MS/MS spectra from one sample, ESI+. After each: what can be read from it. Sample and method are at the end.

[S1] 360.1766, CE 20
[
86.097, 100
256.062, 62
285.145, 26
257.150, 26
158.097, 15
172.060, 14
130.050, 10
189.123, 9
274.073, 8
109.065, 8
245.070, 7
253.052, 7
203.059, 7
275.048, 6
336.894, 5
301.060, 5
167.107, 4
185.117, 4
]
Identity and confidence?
C15H26N3O7+; most likely C15H25N3O7 as [M+H]+. No structure assigned. Confidence 0.97.
Peak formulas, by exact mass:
- 86.097 = C5H12N+
- 109.065 = C7H9O+
- 130.050 = C5H8NO3+
- 158.097 = C11H12N+
- 167.107 = C10H15O2+ (C5H11N3O5 lost)
- 172.060 = C7H10NO4+ (C8H16N2O3 lost)
- 185.117 = C10H17O3+ (C5H9N3O4 lost)
- 189.123 = C8H17N2O3+ (C7H9NO4 lost)
- 257.150 = C12H21N2O4+ (C3H5NO3 lost)
- 285.145 = C13H21N2O5+ (C2H5NO2 lost)

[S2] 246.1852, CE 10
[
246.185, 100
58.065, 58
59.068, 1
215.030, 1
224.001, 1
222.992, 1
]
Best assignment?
Ion formula C16H24NO+; adduct and structure open. Confidence 0.99.
Peak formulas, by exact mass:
- 58.065 = C3H8N+ (C13H16O lost)
- 246.185 = C16H24NO+ precursor

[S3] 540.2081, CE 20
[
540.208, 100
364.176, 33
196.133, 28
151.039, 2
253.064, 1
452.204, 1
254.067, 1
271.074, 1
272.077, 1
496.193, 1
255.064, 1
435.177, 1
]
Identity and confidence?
C25H34NO12+; most likely C25H33NO12 as [M+H]+. No structure assigned. Class: Tannins. Confidence 0.96.
Peak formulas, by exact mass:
- 151.039 = C8H7O3+
- 196.133 = C11H18NO2+
- 364.176 = C19H26NO6+ (C6H8O6 lost)
- 540.208 = C25H34NO12+ precursor

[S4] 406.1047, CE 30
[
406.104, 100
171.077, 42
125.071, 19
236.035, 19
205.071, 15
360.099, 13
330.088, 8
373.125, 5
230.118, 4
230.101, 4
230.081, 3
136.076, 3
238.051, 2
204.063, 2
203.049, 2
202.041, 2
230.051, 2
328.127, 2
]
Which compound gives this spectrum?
Formula C16H18F3N3O4S ([M+H]+), rings plus double bonds: 8. No structure assigned.
Peak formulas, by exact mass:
- 125.071 = C6H9N2O+
- 136.076 = C8H10NO+
- 230.118 = C14H16NO2+ (C2H3F3N2O2S lost)
- 330.088 = C14H15F3N3OS+ (C2H4O3 lost)
- 360.099 = C15H17F3N3O2S+ (CH2O2 lost)
- 373.125 = C16H18F3N3O4+•
- 406.104 = C16H19F3N3O4S+ precursor

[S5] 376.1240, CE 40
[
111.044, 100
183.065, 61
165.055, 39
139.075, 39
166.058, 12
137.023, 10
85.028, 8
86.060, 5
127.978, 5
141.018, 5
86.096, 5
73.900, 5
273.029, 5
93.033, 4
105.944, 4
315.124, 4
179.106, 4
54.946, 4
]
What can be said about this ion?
Ion formula C15H22NO10+; adduct and structure open. Another ion of the same compound would help confirm this. Confidence 0.95.
Peak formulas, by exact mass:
- 85.028 = C4H5O2+
- 86.060 = C4H8NO+
- 86.096 = C5H12N+
- 93.033 = C6H5O+
- 111.044 = C6H7O2+
- 137.023 = C7H5O3+
- 139.075 = C8H11O2+
- 141.018 = C6H5O4+
- 165.055 = C9H9O3+
- 179.106 = C11H15O2+ (C4H7NO8 lost)
- 183.065 = C9H11O4+ (C6H11NO6 lost)

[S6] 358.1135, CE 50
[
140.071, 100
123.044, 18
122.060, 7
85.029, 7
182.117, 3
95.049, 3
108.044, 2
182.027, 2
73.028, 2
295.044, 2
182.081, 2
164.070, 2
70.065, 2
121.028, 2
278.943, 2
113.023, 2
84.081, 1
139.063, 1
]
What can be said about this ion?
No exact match. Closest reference: Acetaminophen glucuronide, CC(=O)Nc1ccc(OC2OC(C(=O)O)C(O)C(O)C2O)cc1 ([M+H]+ 328.1027), shifted by +30.0106 (+CH2O). Formula C15H19NO9, [M+H]+. The scaffold is a hypothesis. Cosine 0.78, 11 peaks.
Peak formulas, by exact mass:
- 73.028 = C3H5O2+
- 85.029 = C4H5O2+
- 95.049 = C6H7O+
- 108.044 = C6H6NO+
- 113.023 = C5H5O3+
- 122.060 = C7H8NO+
- 123.044 = C7H7O2+
- 140.071 = C7H10NO2+
- 164.070 = C9H10NO2+ (C6H10O7 lost)
- 182.081 = C9H12NO3+ (C6H8O6 lost)

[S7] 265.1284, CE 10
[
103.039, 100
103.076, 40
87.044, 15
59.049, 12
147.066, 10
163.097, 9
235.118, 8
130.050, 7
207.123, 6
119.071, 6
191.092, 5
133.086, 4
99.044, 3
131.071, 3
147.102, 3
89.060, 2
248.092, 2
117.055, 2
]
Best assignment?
Ion formula C11H21O7+; adduct and structure open. Confidence 0.97.
Chance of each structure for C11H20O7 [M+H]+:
- 1,3,6,9,12,15-hexaoxacycloheptadecan-4-one, O=C1COCCOCCOCCOCCOCO1, p=0.06
- 1,3,6,9,12,15-hexaoxacycloheptadecan-2-one, O=C1OCCOCCOCCOCCOCCO1, p=0.04
- none of these, p=0.90
Peak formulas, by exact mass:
- 59.049 = C3H7O+
- 87.044 = C4H7O2+ (C7H14O5 lost)
- 103.039 = C4H7O3+ (C7H14O4 lost)
- 103.076 = C5H11O2+ (C6H10O5 lost)
- 119.071 = C5H11O3+ (C6H10O4 lost)
- 147.066 = C6H11O4+ (C5H10O3 lost)
- 163.097 = C7H15O4+ (C4H6O3 lost)
- 191.092 = C8H15O5+ (C3H6O2 lost)
- 207.123 = C9H19O5+ (C2H2O2 lost)
- 235.118 = C10H19O6+ (CH2O lost)

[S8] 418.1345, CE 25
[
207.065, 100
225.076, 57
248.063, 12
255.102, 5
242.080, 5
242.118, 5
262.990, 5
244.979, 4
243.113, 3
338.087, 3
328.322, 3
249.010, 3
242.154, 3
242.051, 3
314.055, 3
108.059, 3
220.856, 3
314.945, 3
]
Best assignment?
C17H24NO11+; most likely C17H20O11 as [M+NH4]+. No structure assigned. Confidence 0.95.
Peak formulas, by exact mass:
- 207.065 = C11H11O4+
- 225.076 = C11H13O5+ (C6H11NO6 lost)
- 242.118 = C15H16NO2+ (C2H8O9 lost)
- 255.102 = C16H15O3+ (CH9NO8 lost)

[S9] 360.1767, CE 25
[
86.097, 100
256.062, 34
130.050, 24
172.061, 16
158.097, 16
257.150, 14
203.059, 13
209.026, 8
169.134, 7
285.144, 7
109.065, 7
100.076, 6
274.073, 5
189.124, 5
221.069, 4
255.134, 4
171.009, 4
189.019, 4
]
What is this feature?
C15H26N3O7+; most likely C15H25N3O7 as [M+H]+. No structure assigned. Confidence 0.96.
Peak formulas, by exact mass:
- 86.097 = C5H12N+
- 100.076 = C5H10NO+
- 109.065 = C7H9O+
- 130.050 = C5H8NO3+
- 158.097 = C11H12N+
- 169.134 = C9H17N2O+ (C6H9NO6 lost)
- 172.061 = C7H10NO4+ (C8H16N2O3 lost)
- 189.124 = C8H17N2O3+ (C7H9NO4 lost)
- 257.150 = C12H21N2O4+ (C3H5NO3 lost)
- 285.144 = C13H21N2O5+ (C2H5NO2 lost)

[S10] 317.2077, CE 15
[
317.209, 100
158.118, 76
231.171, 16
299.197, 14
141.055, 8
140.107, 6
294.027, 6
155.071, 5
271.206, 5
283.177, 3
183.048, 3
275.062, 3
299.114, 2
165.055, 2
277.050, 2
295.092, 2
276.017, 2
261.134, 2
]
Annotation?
C15H29N2O5+; most likely C15H28N2O5 as [M+H]+. No structure assigned. Class: Carboxylic acids and derivatives. Confidence 0.92.
Peak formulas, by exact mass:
- 140.107 = C8H14NO+ (C7H15NO4 lost)
- 141.055 = C7H9O3+ (C8H20N2O2 lost)
- 155.071 = C8H11O3+ (C7H18N2O2 lost)
- 158.118 = C8H16NO2+ (C7H13NO3 lost)
- 231.171 = C11H23N2O3+ (C4H6O2 lost)
- 299.197 = C15H27N2O4+ (H2O lost)
- 317.209 = C15H29N2O5+ precursor

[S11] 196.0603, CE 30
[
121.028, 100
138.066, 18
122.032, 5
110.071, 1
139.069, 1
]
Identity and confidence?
Ion formula C9H10NO4+; adduct and structure open. Confidence 1.00.
Peak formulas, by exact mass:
- 121.028 = C7H5O2+ (C2H5NO2 lost)

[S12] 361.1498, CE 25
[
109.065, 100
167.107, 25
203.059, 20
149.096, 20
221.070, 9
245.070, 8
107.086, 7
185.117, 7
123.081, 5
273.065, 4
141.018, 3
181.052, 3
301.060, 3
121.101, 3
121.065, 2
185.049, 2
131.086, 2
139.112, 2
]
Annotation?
C16H25O9+; most likely C16H24O9 as [M+H]+. No structure assigned. Confidence 0.93.
Peak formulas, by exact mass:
- 107.086 = C8H11+
- 109.065 = C7H9O+
- 123.081 = C8H11O+
- 149.096 = C10H13O+
- 167.107 = C10H15O2+ (C6H10O7 lost)
- 185.117 = C10H17O3+ (C6H8O6 lost)

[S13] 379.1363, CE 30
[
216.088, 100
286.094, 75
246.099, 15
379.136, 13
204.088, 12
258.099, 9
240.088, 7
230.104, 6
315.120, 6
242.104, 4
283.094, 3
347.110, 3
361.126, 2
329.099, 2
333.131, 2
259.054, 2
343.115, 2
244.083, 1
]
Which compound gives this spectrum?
C15H19N6O6+; most likely C15H18N6O6 as [M+H]+. No structure assigned. Confidence 0.91.
Chance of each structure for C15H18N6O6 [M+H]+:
- COC(=O)NC(C(=O)O)C(O)Cc1c(C)nc2n(C)c3nc[nH]c3c(=O)n12 (in silico), p=0.22
- none of these, p=0.78
Peak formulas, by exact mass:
- 204.088 = C9H10N5O+ (C6H9NO5 lost)
- 216.088 = C10H10N5O+ (C5H9NO5 lost)
- 230.104 = C11H12N5O+ (C4H7NO5 lost)
- 246.099 = C11H12N5O2+ (C4H7NO4 lost)
- 286.094 = C13H12N5O3+ (C2H7NO3 lost)
- 315.120 = C14H15N6O3+ (CH2O2 + H2O lost)
- 379.136 = C15H19N6O6+ precursor

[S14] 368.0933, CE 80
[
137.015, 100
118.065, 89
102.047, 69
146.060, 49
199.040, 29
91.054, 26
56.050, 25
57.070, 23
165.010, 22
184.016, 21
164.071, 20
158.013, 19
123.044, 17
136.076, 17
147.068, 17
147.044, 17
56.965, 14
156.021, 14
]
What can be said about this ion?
Best formula C17H19Cl2N3O2 as [M+H]+; not identified further.
Peak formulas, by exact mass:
- 56.050 = C3H6N+
- 57.070 = C4H9+
- 91.054 = C7H7+
- 102.047 = C8H6+•
- 118.065 = C8H8N+
- 123.044 = C7H7O2+
- 136.076 = C8H10NO+
- 137.015 = C8H6Cl+
- 146.060 = C9H8NO+
- 147.044 = C9H7O2+
- 147.068 = C6H12ClN2+
- 156.021 = C7H7ClNO+
- 158.013 = C4H10Cl2NO+
- 164.071 = C9H10NO2+
- 165.010 = C9H6ClO+
- 184.016 = C8H7ClNO2+ (C9H13ClN2 lost)
- 199.040 = C6H13Cl2N2O+ (C11H7NO lost)

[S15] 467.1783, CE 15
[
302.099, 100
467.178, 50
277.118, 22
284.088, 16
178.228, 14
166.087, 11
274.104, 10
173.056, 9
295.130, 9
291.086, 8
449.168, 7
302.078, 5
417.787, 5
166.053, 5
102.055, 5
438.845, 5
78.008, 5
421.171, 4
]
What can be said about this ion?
C20H27N4O9+; most likely C20H26N4O9 as [M+H]+. No structure assigned. Confidence 0.94.
Peak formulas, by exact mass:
- 78.008 = C3N3+
- 102.055 = C4H8NO2+
- 166.087 = C9H12NO2+
- 173.056 = C6H9N2O4+
- 274.104 = C10H16N3O6+ (C10H11NO3 lost)
- 277.118 = C14H17N2O4+ (C6H10N2O5 lost)
- 284.088 = C11H14N3O6+ (C9H13NO3 lost)
- 295.130 = C14H19N2O5+ (C6H8N2O4 lost)
- 302.078 = C14H12N3O5+ (C6H15NO4 lost)
- 302.099 = C11H16N3O7+ (C9H11NO2 lost)
- 449.168 = C20H25N4O8+ (H2O lost)
- 467.178 = C20H27N4O9+ precursor

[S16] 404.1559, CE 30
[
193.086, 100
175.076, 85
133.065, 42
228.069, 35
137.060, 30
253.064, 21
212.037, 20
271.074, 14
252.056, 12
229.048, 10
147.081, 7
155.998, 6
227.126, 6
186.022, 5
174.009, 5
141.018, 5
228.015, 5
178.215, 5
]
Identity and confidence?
C17H26NO10+; most likely C17H22O10 as [M+NH4]+. No structure assigned. Confidence 0.96.
Peak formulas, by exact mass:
- 133.065 = C9H9O+
- 137.060 = C8H9O2+
- 141.018 = C6H5O4+
- 147.081 = C10H11O+
- 175.076 = C11H11O2+
- 193.086 = C11H13O3+

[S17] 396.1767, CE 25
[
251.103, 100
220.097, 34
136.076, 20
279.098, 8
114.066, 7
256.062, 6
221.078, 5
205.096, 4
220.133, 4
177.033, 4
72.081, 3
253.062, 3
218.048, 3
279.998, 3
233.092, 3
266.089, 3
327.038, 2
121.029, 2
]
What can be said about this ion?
C18H26N3O7+; most likely C18H25N3O7 as [M+H]+. No structure assigned. Confidence 0.97.
Chance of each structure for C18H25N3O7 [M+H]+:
- Asp-Tyr-Val, CC(C)C(NC(=O)C(Cc1ccc(O)cc1)NC(=O)C(N)CC(=O)O)C(=O)O, p=0.52
- none of these, p=0.48
Peak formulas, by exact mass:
- 114.066 = C4H8N3O+
- 136.076 = C8H10NO+
- 220.097 = C12H14NO3+ (C6H12N2O4 lost)
- 220.133 = C13H18NO2+ (C5H8N2O5 lost)
- 251.103 = C12H15N2O4+ (C6H11NO3 lost)
- 279.098 = C13H15N2O5+ (C5H11NO2 lost)

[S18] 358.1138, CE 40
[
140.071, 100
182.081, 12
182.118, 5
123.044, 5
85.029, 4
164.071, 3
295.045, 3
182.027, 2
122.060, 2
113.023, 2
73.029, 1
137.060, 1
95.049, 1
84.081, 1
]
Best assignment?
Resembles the [M+H]+ spectrum of Acetaminophen glucuronide (CC(=O)Nc1ccc(OC2OC(C(=O)O)C(O)C(O)C2O)cc1, m/z 328.1027); the precursor differs by +CH2O. Ion C15H20NO9+, neutral C15H19NO9. Treat the relationship as a lead only. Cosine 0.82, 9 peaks.
Peak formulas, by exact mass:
- 73.029 = C3H5O2+
- 85.029 = C4H5O2+
- 95.049 = C6H7O+
- 113.023 = C5H5O3+
- 122.060 = C7H8NO+
- 123.044 = C7H7O2+
- 140.071 = C7H10NO2+
- 164.071 = C9H10NO2+ (C6H10O7 lost)
- 182.081 = C9H12NO3+ (C6H8O6 lost)

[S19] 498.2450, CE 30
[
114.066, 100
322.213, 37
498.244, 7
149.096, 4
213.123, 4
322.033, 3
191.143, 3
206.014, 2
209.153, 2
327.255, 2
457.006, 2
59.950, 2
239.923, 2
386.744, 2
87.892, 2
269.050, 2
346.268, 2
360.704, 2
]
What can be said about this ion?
Best formula C24H34ClF2N5O2 as [M+H]+; not identified further.
Peak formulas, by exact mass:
- 114.066 = C4H8N3O+
- 498.244 = C24H35ClF2N5O2+ precursor

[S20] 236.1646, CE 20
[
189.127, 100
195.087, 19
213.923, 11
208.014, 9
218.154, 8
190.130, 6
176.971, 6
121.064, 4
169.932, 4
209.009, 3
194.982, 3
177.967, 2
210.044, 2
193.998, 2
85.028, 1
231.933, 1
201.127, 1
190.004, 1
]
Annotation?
Ion formula C14H22NO2+; adduct and structure open. Confidence 1.00.
Peak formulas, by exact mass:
- 121.064 = C8H9O+ (C6H13NO lost)
- 189.127 = C13H17O+ (CH5NO lost)
- 218.154 = C14H20NO+ (H2O lost)

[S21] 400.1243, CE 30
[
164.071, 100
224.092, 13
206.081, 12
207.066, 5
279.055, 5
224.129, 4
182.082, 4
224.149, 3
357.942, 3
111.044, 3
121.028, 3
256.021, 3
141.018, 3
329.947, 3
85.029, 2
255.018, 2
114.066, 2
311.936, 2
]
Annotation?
Tentative composition C17H22NO10+. Confidence 0.81.
Peak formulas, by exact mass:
- 164.071 = C9H10NO2+
- 206.081 = C11H12NO3+ (C6H10O7 lost)
- 207.066 = C11H11O4+ (C6H11NO6 lost)
- 224.092 = C11H14NO4+ (C6H8O6 lost)
- 224.129 = C12H18NO3+ (C5H4O7 lost)

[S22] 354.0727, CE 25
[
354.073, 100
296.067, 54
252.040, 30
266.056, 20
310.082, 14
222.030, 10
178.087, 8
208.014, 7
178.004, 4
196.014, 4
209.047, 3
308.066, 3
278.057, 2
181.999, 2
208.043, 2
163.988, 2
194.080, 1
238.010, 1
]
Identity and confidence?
Formula C17H11N3O6 ([M+H]+), rings plus double bonds: 14. No structure assigned.
Peak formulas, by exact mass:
- 266.056 = C14H8N3O3+ (C3H4O3 lost)
- 278.057 = C15H8N3O3+ (C2H4O3 lost)
- 296.067 = C15H10N3O4+ (C2H2O2 lost)
- 308.066 = C16H10N3O4+ (CH2O2 lost)
- 310.082 = C16H12N3O4+ (CO2 lost)
- 354.073 = C17H12N3O6+ precursor

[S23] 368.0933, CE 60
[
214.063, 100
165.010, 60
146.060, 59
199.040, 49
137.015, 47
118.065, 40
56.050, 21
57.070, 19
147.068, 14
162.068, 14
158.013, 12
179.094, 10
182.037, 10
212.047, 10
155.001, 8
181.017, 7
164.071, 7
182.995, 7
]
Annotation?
Formula only (level 4): C17H19Cl2N3O2, [M+H]+.
Peak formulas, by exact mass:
- 56.050 = C3H6N+
- 57.070 = C4H9+
- 118.065 = C8H8N+
- 137.015 = C8H6Cl+
- 146.060 = C9H8NO+
- 147.068 = C6H12ClN2+
- 155.001 = C6H4ClN2O+
- 158.013 = C4H10Cl2NO+
- 162.068 = C7H13ClNO+
- 164.071 = C9H10NO2+
- 165.010 = C9H6ClO+
- 179.094 = C7H16ClN2O+ (C10H4ClNO lost)
- 181.017 = C8H6ClN2O+ (C9H14ClNO lost)
- 182.037 = C9H9ClNO+ (C8H11ClN2O lost)
- 182.995 = C7H4ClN2O2+ (C10H16ClN lost)
- 199.040 = C6H13Cl2N2O+ (C11H7NO lost)
- 212.047 = C10H11ClNO2+ (C7H9ClN2 lost)
- 214.063 = C10H13ClNO2+ (C7H7ClN2 lost)

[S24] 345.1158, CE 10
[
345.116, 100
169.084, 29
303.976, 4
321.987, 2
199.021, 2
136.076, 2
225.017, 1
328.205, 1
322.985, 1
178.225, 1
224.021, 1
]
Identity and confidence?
C13H22NaO9+; most likely C13H22O9 as [M+Na]+. No structure assigned. Confidence 0.97.
Peak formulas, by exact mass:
- 169.084 = C7H14NaO3+ (C6H8O6 lost)
- 199.021 = C6H8NaO6+ (C7H14O3 lost)
- 345.116 = C13H22NaO9+ precursor

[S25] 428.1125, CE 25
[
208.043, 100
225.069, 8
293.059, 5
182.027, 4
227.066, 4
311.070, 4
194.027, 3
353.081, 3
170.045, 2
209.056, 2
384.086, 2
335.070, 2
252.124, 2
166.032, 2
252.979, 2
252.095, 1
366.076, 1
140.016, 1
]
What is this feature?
C17H22N3O8S+; most likely C17H21N3O8S as [M+H]+. No structure assigned. Confidence 0.95.
Chance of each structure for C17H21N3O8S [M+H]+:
- CC(=O)Nc1ccc(O)c(SCC(NC(=O)CCC(=O)O)C(=O)NCC(=O)O)c1 (in silico), p=0.17
- none of these, p=0.83
Peak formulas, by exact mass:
- 182.027 = C8H8NO2S+
- 208.043 = C10H10NO2S+
- 225.069 = C10H13N2O2S+
- 227.066 = C9H11N2O5+
- 293.059 = C13H13N2O4S+ (C4H9NO4 lost)

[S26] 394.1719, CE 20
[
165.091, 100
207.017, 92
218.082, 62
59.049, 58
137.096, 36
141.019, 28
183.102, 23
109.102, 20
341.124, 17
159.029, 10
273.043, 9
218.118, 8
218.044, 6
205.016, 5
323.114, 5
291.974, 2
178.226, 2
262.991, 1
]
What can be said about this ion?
Ion formula C16H28NO10+; adduct and structure open. Confidence 0.96.
Peak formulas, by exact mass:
- 59.049 = C3H7O+
- 109.102 = C8H13+
- 137.096 = C9H13O+
- 141.019 = C6H5O4+
- 159.029 = C6H7O5+
- 165.091 = C10H13O2+
- 183.102 = C10H15O3+
- 207.017 = C9H5NO5+•
- 218.118 = C13H16NO2+ (C3H12O8 lost)
- 323.114 = C16H19O7+ (H9NO3 lost)
- 341.124 = C16H21O8+ (2 H2O + NH3 lost)

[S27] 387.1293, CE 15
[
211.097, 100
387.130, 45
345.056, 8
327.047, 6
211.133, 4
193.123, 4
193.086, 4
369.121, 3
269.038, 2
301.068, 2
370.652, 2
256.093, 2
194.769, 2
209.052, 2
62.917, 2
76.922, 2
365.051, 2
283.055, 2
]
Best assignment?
Ion formula C17H23O10+; adduct and structure open. Another ion of the same compound would help confirm this. Confidence 0.97.
Peak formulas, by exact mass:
- 193.123 = C12H17O2+ (C5H6O8 lost)
- 211.097 = C11H15O4+ (C6H8O6 lost)
- 211.133 = C12H19O3+ (C5H4O7 lost)
- 387.130 = C17H23O10+ precursor

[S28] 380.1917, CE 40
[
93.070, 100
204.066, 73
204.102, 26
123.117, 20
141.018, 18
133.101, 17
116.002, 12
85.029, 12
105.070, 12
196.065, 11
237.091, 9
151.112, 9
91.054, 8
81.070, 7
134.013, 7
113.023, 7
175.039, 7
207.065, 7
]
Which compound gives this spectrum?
Ion formula C16H30NO9+; adduct and structure open. Confidence 0.98.
Peak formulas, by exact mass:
- 81.070 = C6H9+
- 85.029 = C4H5O2+
- 91.054 = C7H7+
- 93.070 = C7H9+
- 105.070 = C8H9+
- 113.023 = C5H5O3+
- 123.117 = C9H15+
- 133.101 = C10H13+
- 141.018 = C6H5O4+
- 151.112 = C10H15O+
- 175.039 = C10H7O3+
- 204.066 = C11H10NO3+ (C5H20O6 lost)
- 204.102 = C12H14NO2+ (C4H16O7 lost)
- 207.065 = C11H11O4+ (C5H19NO5 lost)

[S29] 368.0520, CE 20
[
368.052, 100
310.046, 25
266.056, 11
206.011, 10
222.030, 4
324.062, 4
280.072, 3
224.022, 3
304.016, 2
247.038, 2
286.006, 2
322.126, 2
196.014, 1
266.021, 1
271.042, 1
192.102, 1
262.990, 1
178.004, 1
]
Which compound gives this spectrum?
Formula only (level 4): ion C15H12F2N3O4S+; adduct uncertain.
Peak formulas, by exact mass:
- 266.021 = C11H6F2N3OS+ (C4H6O3 lost)
- 310.046 = C13H10F2N3O2S+ (C2H2O2 lost)
- 324.062 = C14H12F2N3O2S+ (CO2 lost)
- 368.052 = C15H12F2N3O4S+ precursor

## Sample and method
Species named by the depositors: Homo sapiens
Dataset: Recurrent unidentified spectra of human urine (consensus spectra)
